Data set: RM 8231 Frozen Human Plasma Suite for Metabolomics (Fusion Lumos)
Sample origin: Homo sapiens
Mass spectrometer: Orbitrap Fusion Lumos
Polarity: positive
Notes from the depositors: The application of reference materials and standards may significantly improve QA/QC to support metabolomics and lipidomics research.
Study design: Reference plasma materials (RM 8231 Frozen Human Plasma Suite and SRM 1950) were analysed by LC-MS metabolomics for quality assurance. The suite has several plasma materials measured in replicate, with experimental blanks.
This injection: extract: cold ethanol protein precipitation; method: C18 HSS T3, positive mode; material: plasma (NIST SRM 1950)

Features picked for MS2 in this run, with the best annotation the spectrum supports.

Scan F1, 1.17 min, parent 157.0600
82.052 / 255 | 83.060 / 333 C4H7N2+ (loss of C2H2O3) | 111.055 / 999 C5H7N2O+ (loss of CH2O2) | 157.060 / 80 C6H9N2O3+ precursor
The ion is C6H9N2O3+. Class: Azoles. Estimated probability 1.00.

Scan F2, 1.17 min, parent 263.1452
55.054 / 79 C4H7+ | 67.054 / 214 | 80.947 / 132 | 81.069 / 315 | 82.944 / 166 | 90.054 / 269 C3H8NO2+ | 91.053 / 74 | 93.069 / 87 | 95.085 / 271 | 97.064 / 82 | 105.069 / 87 | 109.100 / 144 | 119.085 / 82 | 123.116 / 69 | 132.076 / 999 C4H10N3O2+ | 133.100 / 83 | 186.232 / 57 | 190.785 / 58
The ion is C8H19N6O4+. Estimated probability 0.94.

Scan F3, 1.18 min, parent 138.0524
53.038 / 25 C4H5+ (loss of C3H3NO2) | 65.038 / 29 C5H5+ (loss of C2H3NO2) | 67.054 / 24 C5H7+ (loss of C2HNO2) | 93.057 / 28 | 94.064 / 304 C6H8N+ (loss of CO2) | 96.044 / 80 C5H6NO+ (loss of C2H2O) | 110.059 / 309 C6H8NO+ (loss of CO) | 138.054 / 999 C7H8NO2+ precursor
The ion is C7H8NO2+. Estimated probability 0.92.

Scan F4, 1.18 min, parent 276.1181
84.044 / 820 C4H6NO+ | 84.080 / 46 C5H10N+ | 101.070 / 83 C4H9N2O+ | 102.054 / 42 C4H8NO2+ | 130.049 / 999 C5H8NO3+ | 147.076 / 270 C5H11N2O3+ | 160.033 / 119 C4H6N3O4+ | 168.065 / 57 C8H10NO3+ | 276.118 / 156 C10H18N3O6+ precursor
The ion is C10H18N3O6+. Class: Carboxylic acids and derivatives. Estimated probability 1.00.

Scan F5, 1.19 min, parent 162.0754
55.017 / 54 C3H3O+ | 56.049 / 54 C3H6N+ | 57.033 / 235 C3H5O+ | 58.065 / 333 C3H8N+ | 59.049 / 207 C3H7O+ | 59.072 / 187 | 60.080 / 999 C3H10N+ | 61.028 / 475 C2H5O2+ | 70.065 / 53 C4H8N+ (loss of C2H4O4) | 71.012 / 77 C3H3O2+ (loss of C3H9NO2) | 85.028 / 408 C4H5O2+ (loss of C2H7NO2) | 98.059 / 242 C5H8NO+ (loss of CH2O2 + H2O) | 102.091 / 493 | 103.038 / 621 C4H7O3+ (loss of C2H5NO) | 116.070 / 53 C5H10NO2+ (loss of CH2O2) | 127.017 / 60 | 134.035 / 42
The ion is C6H12NO4+. Estimated probability 1.00.
